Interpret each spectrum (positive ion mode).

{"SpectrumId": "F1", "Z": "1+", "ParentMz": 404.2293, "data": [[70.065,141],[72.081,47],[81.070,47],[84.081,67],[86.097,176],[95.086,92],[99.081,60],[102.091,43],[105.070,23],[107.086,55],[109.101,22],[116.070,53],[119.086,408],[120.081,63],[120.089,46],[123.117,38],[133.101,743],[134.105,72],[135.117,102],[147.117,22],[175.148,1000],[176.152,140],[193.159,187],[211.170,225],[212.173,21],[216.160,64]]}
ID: Likely formula C19H30O8 ([M+NH4]+, ion C19H34NO8+). RT = 2.8 min.
Annotated peaks: m/z 216.160 C11H22NO3+; m/z 211.170 C13H23O2+; m/z 193.159 C13H21O+; m/z 175.148 C13H19+; m/z 135.117 C10H15+; m/z 133.101 C10H13+; m/z 119.086 C9H11+; m/z 107.086 C8H11+; m/z 99.081 C6H11O+; m/z 95.086 C7H11+; m/z 81.070 C6H9+

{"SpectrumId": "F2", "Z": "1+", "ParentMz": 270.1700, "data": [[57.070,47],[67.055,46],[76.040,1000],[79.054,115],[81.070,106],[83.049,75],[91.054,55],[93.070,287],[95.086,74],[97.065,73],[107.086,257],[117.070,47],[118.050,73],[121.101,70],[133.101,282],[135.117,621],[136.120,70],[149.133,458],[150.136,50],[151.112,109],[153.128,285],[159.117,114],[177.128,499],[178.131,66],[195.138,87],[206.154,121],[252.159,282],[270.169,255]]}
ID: Likely formula C14H23NO4 ([M+H]+, ion C14H24NO4+). Class: Carboxylic acids and derivatives. RT = 2.8 min.
Annotated peaks: m/z 270.169 C14H24NO4+ (precursor); m/z 252.159 C14H22NO3+ (H2O lost); m/z 206.154 C13H20NO+ (CH2O2 + H2O lost); m/z 195.138 C12H19O2+ (C2H5NO2 lost); m/z 177.128 C12H17O+ (C2H7NO3 lost); m/z 159.117 C12H15+; m/z 153.128 C10H17O+; m/z 151.112 C10H15O+; m/z 149.133 C11H17+; m/z 135.117 C10H15+; m/z 133.101 C10H13+; m/z 121.101 C9H13+; m/z 118.050 C4H8NO3+; m/z 117.070 C9H9+; m/z 107.086 C8H11+; m/z 97.065 C6H9O+; m/z 95.086 C7H11+; m/z 93.070 C7H9+; m/z 91.054 C7H7+; m/z 83.049 C5H7O+; m/z 81.070 C6H9+; m/z 79.054 C6H7+; m/z 76.040 C2H6NO2+; m/z 67.055 C5H7+; m/z 57.070 C4H9+
Candidates for C14H23NO4 [M+H]+, with the chance of each: 12% CCCCCC1C(=O)CCC1CC(=O)NCC(=O)O (in silico); 88% not listed

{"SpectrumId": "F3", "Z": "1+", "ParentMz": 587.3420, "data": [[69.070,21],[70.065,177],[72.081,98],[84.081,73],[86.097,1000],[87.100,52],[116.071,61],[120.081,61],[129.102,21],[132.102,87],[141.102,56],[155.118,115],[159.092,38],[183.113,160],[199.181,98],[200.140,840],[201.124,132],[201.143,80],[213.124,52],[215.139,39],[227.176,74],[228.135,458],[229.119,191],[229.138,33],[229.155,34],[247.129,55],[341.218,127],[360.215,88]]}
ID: Likely formula C26H46N6O9 ([M+H]+, ion C26H47N6O9+). Class: Carboxylic acids and derivatives. RT = 2.9 min.
Annotated peaks: m/z 247.129 C10H19N2O5+; m/z 228.135 C10H18N3O3+; m/z 227.176 C12H23N2O2+; m/z 213.124 C10H17N2O3+; m/z 201.124 C9H17N2O3+; m/z 200.140 C9H18N3O2+; m/z 199.181 C11H23N2O+; m/z 183.113 C9H15N2O2+; m/z 155.118 C8H15N2O+; m/z 141.102 C7H13N2O+; m/z 132.102 C6H14NO2+; m/z 120.081 C8H10N+; m/z 116.071 C5H10NO2+; m/z 86.097 C5H12N+; m/z 84.081 C5H10N+; m/z 72.081 C4H10N+; m/z 70.065 C4H8N+

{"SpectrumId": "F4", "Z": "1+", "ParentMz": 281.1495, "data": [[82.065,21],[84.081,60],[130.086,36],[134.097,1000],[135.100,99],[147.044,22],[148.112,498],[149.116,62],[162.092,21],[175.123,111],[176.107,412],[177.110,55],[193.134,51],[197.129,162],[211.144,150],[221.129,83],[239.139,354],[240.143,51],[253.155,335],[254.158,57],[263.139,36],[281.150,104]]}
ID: Likely formula C14H20N2O4 ([M+H]+, ion C14H21N2O4+). Class: Carboxylic acids and derivatives. RT = 2.9 min.
Annotated peaks: m/z 281.150 C14H21N2O4+ (precursor); m/z 253.155 C13H21N2O3+ (CO lost); m/z 239.139 C12H19N2O3+ (C2H2O lost); m/z 221.129 C12H17N2O2+ (C2H4O2 lost); m/z 211.144 C11H19N2O2+ (C3H2O2 lost); m/z 197.129 C10H17N2O2+ (C4H4O2 lost); m/z 193.134 C11H17N2O+ (C3H4O3 lost); m/z 176.107 C11H14NO+; m/z 175.123 C11H15N2+; m/z 148.112 C10H14N+; m/z 134.097 C9H12N+; m/z 84.081 C5H10N+
Candidates for C14H20N2O4 [M+H]+, with the chance of each: 14% CC(=O)NC(CCCCn1c(C)ccc1C=O)C(=O)O (in silico); 9% CC(=O)NC1C=CC(CCC(NC(C)=O)C(=O)O)C=C1; 4% CC(=O)NC(CCCCn1cccc1C(C)=O)C(=O)O (in silico); 73% not listed

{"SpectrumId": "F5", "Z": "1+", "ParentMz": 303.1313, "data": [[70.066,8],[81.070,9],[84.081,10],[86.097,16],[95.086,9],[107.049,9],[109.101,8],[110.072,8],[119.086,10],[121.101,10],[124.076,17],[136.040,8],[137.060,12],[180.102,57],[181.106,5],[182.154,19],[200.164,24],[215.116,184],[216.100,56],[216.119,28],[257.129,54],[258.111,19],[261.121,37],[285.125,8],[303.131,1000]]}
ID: The ion is C14H20N2NaO4+. Class: Carboxylic acids and derivatives. Another ion of the same compound would help confirm this. RT = 2.9 min.
Annotated peaks: m/z 303.131 C14H20N2NaO4+ (precursor); m/z 261.121 C12H18N2NaO3+ (C2H2O lost); m/z 258.111 C13H17NNaO3+ (CH3NO lost); m/z 216.100 C11H15NNaO2+ (C3H5NO2 lost); m/z 215.116 C11H16N2NaO+ (C3H4O3 lost); m/z 182.154 C11H20NO+; m/z 180.102 C10H14NO2+; m/z 137.060 C8H9O2+; m/z 136.040 C7H6NO2+; m/z 124.076 C7H10NO+; m/z 121.101 C9H13+; m/z 119.086 C9H11+; m/z 109.101 C8H13+; m/z 107.049 C7H7O+; m/z 95.086 C7H11+; m/z 86.097 C5H12N+; m/z 84.081 C5H10N+; m/z 81.070 C6H9+; m/z 70.066 C4H8N+

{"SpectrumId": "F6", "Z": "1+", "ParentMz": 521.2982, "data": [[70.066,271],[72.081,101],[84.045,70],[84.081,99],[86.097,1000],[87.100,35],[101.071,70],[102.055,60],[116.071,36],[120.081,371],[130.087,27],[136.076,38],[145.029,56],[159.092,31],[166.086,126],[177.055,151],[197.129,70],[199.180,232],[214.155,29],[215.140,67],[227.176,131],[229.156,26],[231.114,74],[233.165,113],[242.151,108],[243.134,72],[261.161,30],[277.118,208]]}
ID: The ion is C26H41N4O7+. RT = 2.9 min.
Annotated peaks: m/z 277.118 C14H17N2O4+; m/z 243.134 C11H19N2O4+; m/z 242.151 C11H20N3O3+; m/z 233.165 C14H21N2O+; m/z 231.114 C13H15N2O2+; m/z 227.176 C12H23N2O2+; m/z 215.140 C10H19N2O3+; m/z 199.180 C11H23N2O+; m/z 197.129 C10H17N2O2+; m/z 177.055 C10H9O3+; m/z 166.086 C9H12NO2+; m/z 145.029 C9H5O2+; m/z 120.081 C8H10N+; m/z 102.055 C4H8NO2+; m/z 101.071 C4H9N2O+; m/z 86.097 C5H12N+; m/z 84.081 C5H10N+; m/z 84.045 C4H6NO+; m/z 72.081 C4H10N+; m/z 70.066 C4H8N+

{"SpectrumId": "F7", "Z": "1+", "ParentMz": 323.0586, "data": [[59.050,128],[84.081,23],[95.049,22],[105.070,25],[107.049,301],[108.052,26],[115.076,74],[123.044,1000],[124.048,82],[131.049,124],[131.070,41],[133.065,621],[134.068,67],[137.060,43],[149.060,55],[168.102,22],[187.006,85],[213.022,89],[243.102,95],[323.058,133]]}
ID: Likely formula C15H14O6S ([M+H]+, ion C15H15O6S+). RT = 2.9 min.
Annotated peaks: m/z 323.058 C15H15O6S+ (precursor); m/z 243.102 C15H15O3+ (SO3 lost); m/z 213.022 C9H9O4S+; m/z 187.006 C7H7O4S+; m/z 149.060 C9H9O2+; m/z 137.060 C8H9O2+; m/z 133.065 C9H9O+; m/z 131.049 C9H7O+; m/z 123.044 C7H7O2+; m/z 107.049 C7H7O+; m/z 59.050 C3H7O+
Candidates for C15H14O6S [M+H]+, with the chance of each: 31% O=S(=O)(O)Oc1ccc(C2COc3cc(O)ccc3C2)cc1; 69% not listed

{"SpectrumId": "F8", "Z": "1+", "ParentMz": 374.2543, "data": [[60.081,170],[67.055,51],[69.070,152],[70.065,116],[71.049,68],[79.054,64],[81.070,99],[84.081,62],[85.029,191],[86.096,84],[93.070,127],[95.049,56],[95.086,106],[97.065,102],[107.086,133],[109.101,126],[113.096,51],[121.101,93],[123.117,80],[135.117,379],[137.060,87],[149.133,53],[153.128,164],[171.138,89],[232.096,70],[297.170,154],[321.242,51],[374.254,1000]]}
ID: Lipid: CAR 12:1;O2 (C19H35NO6, [M+H]+). RT = 2.9 min.
Annotated peaks: m/z 374.254 C19H36NO6+ (precursor); m/z 297.170 C16H25O5+ (C3H11NO lost); m/z 171.138 C10H19O2+; m/z 153.128 C10H17O+; m/z 149.133 C11H17+; m/z 137.060 C8H9O2+; m/z 135.117 C10H15+; m/z 123.117 C9H15+; m/z 121.101 C9H13+; m/z 113.096 C7H13O+; m/z 109.101 C8H13+; m/z 107.086 C8H11+; m/z 97.065 C6H9O+; m/z 95.086 C7H11+; m/z 95.049 C6H7O+; m/z 93.070 C7H9+; m/z 86.096 C5H12N+; m/z 85.029 C4H5O2+; m/z 84.081 C5H10N+; m/z 81.070 C6H9+; m/z 79.054 C6H7+; m/z 71.049 C4H7O+; m/z 70.065 C4H8N+; m/z 69.070 C5H9+; m/z 67.055 C5H7+; m/z 60.081 C3H10N+

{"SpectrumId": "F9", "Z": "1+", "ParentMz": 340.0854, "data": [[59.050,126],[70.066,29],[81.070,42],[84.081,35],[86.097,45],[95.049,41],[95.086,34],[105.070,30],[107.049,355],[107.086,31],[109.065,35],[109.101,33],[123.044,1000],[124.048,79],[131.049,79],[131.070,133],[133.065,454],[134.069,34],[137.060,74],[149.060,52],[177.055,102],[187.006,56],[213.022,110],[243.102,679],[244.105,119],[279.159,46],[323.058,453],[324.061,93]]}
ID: Likely formula C15H14O6S ([M+NH4]+, ion C15H18NO6S+). RT = 2.9 min.
Annotated peaks: m/z 323.058 C15H15O6S+ (NH3 lost); m/z 243.102 C15H15O3+ (H3NO3S lost); m/z 213.022 C9H9O4S+; m/z 187.006 C7H7O4S+; m/z 177.055 C10H9O3+; m/z 149.060 C9H9O2+; m/z 137.060 C8H9O2+; m/z 133.065 C9H9O+; m/z 131.070 C6H11O3+; m/z 131.049 C9H7O+; m/z 123.044 C7H7O2+; m/z 107.049 C7H7O+; m/z 95.049 C6H7O+; m/z 81.070 C6H9+; m/z 59.050 C3H7O+
Candidates for C15H14O6S [M+NH4]+, with the chance of each: 24% O=S(=O)(O)Oc1ccc(C2COc3cc(O)ccc3C2)cc1; 3% O=S(=O)(O)Oc1cccc(C2COc3cc(O)ccc3C2)c1 (in silico); 3% O=S(=O)(O)Oc1ccc2c(c1)OCC(c1ccc(O)cc1)C2 (in silico); 70% not listed

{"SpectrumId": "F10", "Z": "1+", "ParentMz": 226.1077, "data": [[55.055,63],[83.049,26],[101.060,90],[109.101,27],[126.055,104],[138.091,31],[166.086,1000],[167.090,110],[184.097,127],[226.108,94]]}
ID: The ion is C11H16NO4+. RT = 3.0 min.
Annotated peaks: m/z 226.108 C11H16NO4+ (precursor); m/z 184.097 C9H14NO3+ (C2H2O lost); m/z 166.086 C9H12NO2+ (C2H4O2 lost); m/z 126.055 C6H8NO2+; m/z 101.060 C5H9O2+; m/z 55.055 C4H7+

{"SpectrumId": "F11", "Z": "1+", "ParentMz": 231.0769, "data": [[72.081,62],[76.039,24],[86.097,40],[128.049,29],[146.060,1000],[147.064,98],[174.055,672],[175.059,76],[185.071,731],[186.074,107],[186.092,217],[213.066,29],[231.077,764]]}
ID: Likely formula C12H10N2O3 ([M+H]+, ion C12H11N2O3+). Class: Carboxylic acids and derivatives. RT = 3.0 min.
Annotated peaks: m/z 231.077 C12H11N2O3+ (precursor); m/z 185.071 C11H9N2O+ (CH2O2 lost); m/z 174.055 C10H8NO2+ (C2H3NO lost); m/z 146.060 C9H8NO+ (C3H3NO2 lost)
Candidates for C12H10N2O3 [M+H]+, with the chance of each: 45% 2-(quinoline-2-carbonylamino)acetic acid, O=C(O)CNC(=O)c1ccc2ccccc2n1; 8% 2-(isoquinoline-1-carbonylamino)acetic acid, O=C(O)CNC(=O)c1nccc2ccccc12 (in silico); 47% not listed

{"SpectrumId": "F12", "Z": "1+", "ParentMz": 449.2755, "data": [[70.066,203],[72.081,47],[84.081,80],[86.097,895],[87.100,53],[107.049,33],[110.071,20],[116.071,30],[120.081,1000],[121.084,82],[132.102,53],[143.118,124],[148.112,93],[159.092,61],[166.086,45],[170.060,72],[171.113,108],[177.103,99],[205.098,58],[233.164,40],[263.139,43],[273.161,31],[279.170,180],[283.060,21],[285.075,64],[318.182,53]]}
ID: Likely formula C23H36N4O5 ([M+H]+, ion C23H37N4O5+). Class: Polypeptides. RT = 3.0 min.
Annotated peaks: m/z 318.182 C17H24N3O3+; m/z 279.170 C15H23N2O3+; m/z 263.139 C14H19N2O3+; m/z 205.098 C11H13N2O2+; m/z 177.103 C10H13N2O+; m/z 171.113 C8H15N2O2+; m/z 170.060 C11H8NO+; m/z 166.086 C9H12NO2+; m/z 159.092 C10H11N2+; m/z 148.112 C10H14N+; m/z 143.118 C7H15N2O+; m/z 132.102 C6H14NO2+; m/z 120.081 C8H10N+; m/z 86.097 C5H12N+; m/z 84.081 C5H10N+; m/z 72.081 C4H10N+; m/z 70.066 C4H8N+

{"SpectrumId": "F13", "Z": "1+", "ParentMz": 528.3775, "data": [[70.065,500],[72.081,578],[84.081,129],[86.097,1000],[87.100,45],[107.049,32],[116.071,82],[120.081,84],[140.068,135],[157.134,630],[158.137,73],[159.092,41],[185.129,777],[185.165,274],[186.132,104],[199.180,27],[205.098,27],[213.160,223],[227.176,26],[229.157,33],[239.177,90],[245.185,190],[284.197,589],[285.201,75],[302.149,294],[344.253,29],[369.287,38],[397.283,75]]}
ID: Likely formula C26H49N5O6 ([M+H]+, ion C26H50N5O6+). Class: Carboxylic acids and derivatives. RT = 3.0 min.
Annotated peaks: m/z 302.149 C13H22N2O6+•; m/z 284.197 C14H26N3O3+; m/z 245.185 C12H25N2O3+; m/z 239.177 C13H23N2O2+; m/z 213.160 C11H21N2O2+; m/z 185.165 C10H21N2O+; m/z 185.129 C9H17N2O2+; m/z 159.092 C10H11N2+; m/z 157.134 C8H17N2O+; m/z 120.081 C8H10N+; m/z 116.071 C5H10NO2+; m/z 86.097 C5H12N+; m/z 84.081 C5H10N+; m/z 72.081 C4H10N+; m/z 70.065 C4H8N+

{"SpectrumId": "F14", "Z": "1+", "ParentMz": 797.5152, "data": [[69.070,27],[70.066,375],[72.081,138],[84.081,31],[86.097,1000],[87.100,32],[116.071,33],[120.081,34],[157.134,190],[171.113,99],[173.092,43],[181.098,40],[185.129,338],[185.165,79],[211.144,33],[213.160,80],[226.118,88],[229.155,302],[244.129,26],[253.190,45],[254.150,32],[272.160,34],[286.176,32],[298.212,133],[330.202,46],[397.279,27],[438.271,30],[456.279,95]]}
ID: Likely formula C38H68N8O10 ([M+H]+, ion C38H69N8O10+). RT = 3.0 min.
Annotated peaks: m/z 298.212 C15H28N3O3+; m/z 253.190 C14H25N2O2+; m/z 229.155 C11H21N2O3+; m/z 226.118 C10H16N3O3+; m/z 213.160 C11H21N2O2+; m/z 185.165 C10H21N2O+; m/z 185.129 C9H17N2O2+; m/z 181.098 C9H13N2O2+; m/z 173.092 C7H13N2O3+; m/z 171.113 C8H15N2O2+; m/z 157.134 C8H17N2O+; m/z 86.097 C5H12N+; m/z 72.081 C4H10N+; m/z 70.066 C4H8N+

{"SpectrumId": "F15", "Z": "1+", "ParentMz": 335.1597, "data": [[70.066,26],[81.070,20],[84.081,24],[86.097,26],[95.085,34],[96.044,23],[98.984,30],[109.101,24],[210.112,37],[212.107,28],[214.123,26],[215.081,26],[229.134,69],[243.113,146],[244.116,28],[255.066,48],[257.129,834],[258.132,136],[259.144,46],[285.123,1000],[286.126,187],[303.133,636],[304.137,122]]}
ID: Likely formula C17H22N2O5 ([M+H]+, ion C17H23N2O5+). RT = 3.1 min.
Annotated peaks: m/z 303.133 C16H19N2O4+ (CH4O lost); m/z 285.123 C16H17N2O3+ (CH6O2 lost); m/z 259.144 C15H19N2O2+ (C2H4O3 lost); m/z 257.129 C15H17N2O2+ (C2H6O3 lost); m/z 243.113 C14H15N2O2+ (C3H8O3 lost); m/z 229.134 C14H17N2O+

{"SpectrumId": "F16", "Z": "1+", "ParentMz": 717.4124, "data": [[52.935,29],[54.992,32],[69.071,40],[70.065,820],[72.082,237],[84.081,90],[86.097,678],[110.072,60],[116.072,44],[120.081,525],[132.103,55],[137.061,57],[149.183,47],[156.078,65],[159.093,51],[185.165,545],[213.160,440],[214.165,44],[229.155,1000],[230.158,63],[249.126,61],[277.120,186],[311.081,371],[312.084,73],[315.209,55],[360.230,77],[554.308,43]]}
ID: Likely formula C36H56N6O9 ([M+H]+, ion C36H57N6O9+). Class: Polypeptides. RT = 3.2 min.
Annotated peaks: m/z 315.209 C19H27N2O2+; m/z 311.081 C20H11N2O2+; m/z 229.155 C11H21N2O3+; m/z 213.160 C11H21N2O2+; m/z 185.165 C10H21N2O+; m/z 159.093 C10H11N2+; m/z 137.061 C8H9O2+; m/z 132.103 C6H14NO2+; m/z 120.081 C8H10N+; m/z 110.072 C5H8N3+; m/z 86.097 C5H12N+; m/z 84.081 C5H10N+; m/z 72.082 C4H10N+; m/z 70.065 C4H8N+; m/z 69.071 C5H9+

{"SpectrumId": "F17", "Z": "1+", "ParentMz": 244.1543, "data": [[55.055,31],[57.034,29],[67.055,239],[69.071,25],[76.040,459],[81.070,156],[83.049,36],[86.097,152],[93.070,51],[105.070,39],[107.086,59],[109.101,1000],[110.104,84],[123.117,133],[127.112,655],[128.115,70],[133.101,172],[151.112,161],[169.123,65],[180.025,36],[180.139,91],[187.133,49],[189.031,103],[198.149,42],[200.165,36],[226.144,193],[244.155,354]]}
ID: The ion is C12H22NO4+. Class: Carboxylic acids and derivatives. RT = 3.2 min.
Annotated peaks: m/z 244.155 C12H22NO4+ (precursor); m/z 226.144 C12H20NO3+ (H2O lost); m/z 198.149 C11H20NO2+ (CH2O2 lost); m/z 187.133 C10H19O3+ (C2H3NO lost); m/z 180.139 C11H18NO+ (CH2O2 + H2O lost); m/z 169.123 C10H17O2+ (C2H5NO2 lost); m/z 151.112 C10H15O+ (C2H7NO3 lost); m/z 133.101 C10H13+; m/z 127.112 C8H15O+; m/z 123.117 C9H15+; m/z 109.101 C8H13+; m/z 107.086 C8H11+; m/z 93.070 C7H9+; m/z 86.097 C5H12N+; m/z 81.070 C6H9+; m/z 76.040 C2H6NO2+; m/z 67.055 C5H7+

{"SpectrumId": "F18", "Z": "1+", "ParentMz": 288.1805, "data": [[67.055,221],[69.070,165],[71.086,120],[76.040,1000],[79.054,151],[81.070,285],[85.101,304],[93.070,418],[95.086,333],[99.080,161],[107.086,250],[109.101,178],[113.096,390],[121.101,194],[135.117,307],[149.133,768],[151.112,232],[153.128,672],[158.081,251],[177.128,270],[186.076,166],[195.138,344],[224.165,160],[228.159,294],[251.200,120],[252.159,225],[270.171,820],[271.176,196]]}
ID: Likely formula C14H25NO5 ([M+H]+, ion C14H26NO5+). Class: Carboxylic acids and derivatives. RT = 3.2 min.
Annotated peaks: m/z 270.171 C14H24NO4+ (H2O lost); m/z 252.159 C14H22NO3+ (2 H2O lost); m/z 228.159 C12H22NO3+ (C2H4O2 lost); m/z 224.165 C13H22NO2+ (CH2O2 + H2O lost); m/z 195.138 C12H19O2+ (C2H7NO3 lost); m/z 186.076 C8H12NO4+; m/z 177.128 C12H17O+; m/z 158.081 C7H12NO3+; m/z 153.128 C10H17O+; m/z 151.112 C10H15O+; m/z 149.133 C11H17+; m/z 135.117 C10H15+; m/z 121.101 C9H13+; m/z 113.096 C7H13O+; m/z 109.101 C8H13+; m/z 107.086 C8H11+; m/z 99.080 C6H11O+; m/z 95.086 C7H11+; m/z 93.070 C7H9+; m/z 85.101 C6H13+; m/z 81.070 C6H9+; m/z 79.054 C6H7+; m/z 76.040 C2H6NO2+; m/z 71.086 C5H11+; m/z 69.070 C5H9+; m/z 67.055 C5H7+

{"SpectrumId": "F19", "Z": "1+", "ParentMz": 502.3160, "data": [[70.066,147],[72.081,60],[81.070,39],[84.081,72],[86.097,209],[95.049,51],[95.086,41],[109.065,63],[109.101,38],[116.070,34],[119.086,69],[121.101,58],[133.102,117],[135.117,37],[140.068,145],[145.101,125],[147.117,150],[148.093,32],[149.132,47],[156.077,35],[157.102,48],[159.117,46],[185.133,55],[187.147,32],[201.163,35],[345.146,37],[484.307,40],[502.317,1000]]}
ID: Tentative composition C29H44NO6+. RT = 3.3 min.
Annotated peaks: m/z 502.317 C29H44NO6+ (precursor); m/z 484.307 C29H42NO5+ (H2O lost); m/z 201.163 C15H21+; m/z 187.147 C14H19+; m/z 185.133 C14H17+; m/z 159.117 C12H15+; m/z 157.102 C12H13+; m/z 149.132 C11H17+; m/z 147.117 C11H15+; m/z 145.101 C11H13+; m/z 135.117 C10H15+; m/z 133.102 C10H13+; m/z 121.101 C9H13+; m/z 119.086 C9H11+; m/z 116.070 C5H10NO2+; m/z 109.101 C8H13+; m/z 109.065 C7H9O+; m/z 95.086 C7H11+; m/z 95.049 C6H7O+; m/z 86.097 C5H12N+; m/z 84.081 C5H10N+; m/z 81.070 C6H9+; m/z 72.081 C4H10N+; m/z 70.066 C4H8N+

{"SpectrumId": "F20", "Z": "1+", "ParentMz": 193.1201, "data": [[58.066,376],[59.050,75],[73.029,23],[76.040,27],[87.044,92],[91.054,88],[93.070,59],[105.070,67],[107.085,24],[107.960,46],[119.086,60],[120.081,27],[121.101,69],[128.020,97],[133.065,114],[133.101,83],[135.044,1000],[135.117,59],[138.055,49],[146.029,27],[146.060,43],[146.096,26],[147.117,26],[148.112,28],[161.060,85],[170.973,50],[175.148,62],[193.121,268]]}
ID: The ion is C12H17O2+. RT = 3.3 min.
Annotated peaks: m/z 193.121 C12H17O2+ (precursor); m/z 135.117 C10H15+ (C2H2O2 lost); m/z 135.044 C8H7O2+ (C4H10 lost); m/z 133.101 C10H13+ (C2H4O2 lost); m/z 133.065 C9H9O+ (C3H8O lost); m/z 121.101 C9H13+ (C3H4O2 lost); m/z 119.086 C9H11+ (C3H6O2 lost); m/z 105.070 C8H9+ (C4H8O2 lost); m/z 93.070 C7H9+; m/z 91.054 C7H7+; m/z 87.044 C4H7O2+; m/z 59.050 C3H7O+

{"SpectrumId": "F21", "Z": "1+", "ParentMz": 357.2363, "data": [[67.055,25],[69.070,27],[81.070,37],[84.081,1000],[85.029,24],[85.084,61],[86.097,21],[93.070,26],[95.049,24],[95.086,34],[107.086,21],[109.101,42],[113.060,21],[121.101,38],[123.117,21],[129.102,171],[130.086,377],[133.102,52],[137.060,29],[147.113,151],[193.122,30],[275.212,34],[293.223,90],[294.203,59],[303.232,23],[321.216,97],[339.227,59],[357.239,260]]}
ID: Likely formula C18H32N2O5 ([M+H]+, ion C18H33N2O5+). Class: Carboxylic acids and derivatives. RT = 3.4 min.
Annotated peaks: m/z 357.239 C18H33N2O5+ (precursor); m/z 339.227 C18H31N2O4+ (H2O lost); m/z 293.223 C17H29N2O2+ (CH2O2 + H2O lost); m/z 147.113 C6H15N2O2+; m/z 133.102 C10H13+; m/z 130.086 C6H12NO2+; m/z 129.102 C6H13N2O+; m/z 109.101 C8H13+; m/z 84.081 C5H10N+

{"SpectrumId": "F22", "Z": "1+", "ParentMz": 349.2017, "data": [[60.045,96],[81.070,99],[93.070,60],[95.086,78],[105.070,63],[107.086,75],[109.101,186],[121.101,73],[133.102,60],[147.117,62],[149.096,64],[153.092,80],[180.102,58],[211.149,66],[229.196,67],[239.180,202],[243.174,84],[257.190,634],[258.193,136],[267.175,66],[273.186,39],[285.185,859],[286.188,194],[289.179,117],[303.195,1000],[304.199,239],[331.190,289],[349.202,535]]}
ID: Likely formula C20H28O5 ([M+H]+, ion C20H29O5+). RT = 3.4 min.
Annotated peaks: m/z 349.202 C20H29O5+ (precursor); m/z 331.190 C20H27O4+ (H2O lost); m/z 303.195 C19H27O3+ (CH2O2 lost); m/z 289.179 C18H25O3+ (C2H4O2 lost); m/z 285.185 C19H25O2+ (CH2O2 + H2O lost); m/z 267.175 C19H23O+ (CH6O4 lost); m/z 257.190 C18H25O+ (C2H4O4 lost); m/z 243.174 C17H23O+; m/z 239.180 C18H23+; m/z 229.196 C17H25+; m/z 211.149 C16H19+; m/z 153.092 C9H13O2+; m/z 149.096 C10H13O+; m/z 147.117 C11H15+; m/z 133.102 C10H13+; m/z 121.101 C9H13+; m/z 109.101 C8H13+; m/z 107.086 C8H11+; m/z 105.070 C8H9+; m/z 95.086 C7H11+; m/z 93.070 C7H9+; m/z 81.070 C6H9+
Candidates for C20H28O5 [M+H]+, with the chance of each: 9% Gibberellin A53, C=C1CC23CC1(O)CCC2C1(C)CCCC(C)(C(=O)O)C1C3C(=O)O; 7% C=C1CC23CC1CCC2C1(CO)CCCC(C)(C(=O)O)C1C3C(=O)O; 3% C=C1CC2(C=O)CC1CCC2C1(C)CCCC(C)(C(=O)O)C1C(=O)O; 81% not listed

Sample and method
Organism: Mus musculus
Instrument: QExactive
Run details: time: 1 week; strain: DBA/2J; material: feces
Title: Mouse Paroxetine administration
Keywords: fecal metabolome, paroxetine, mouse
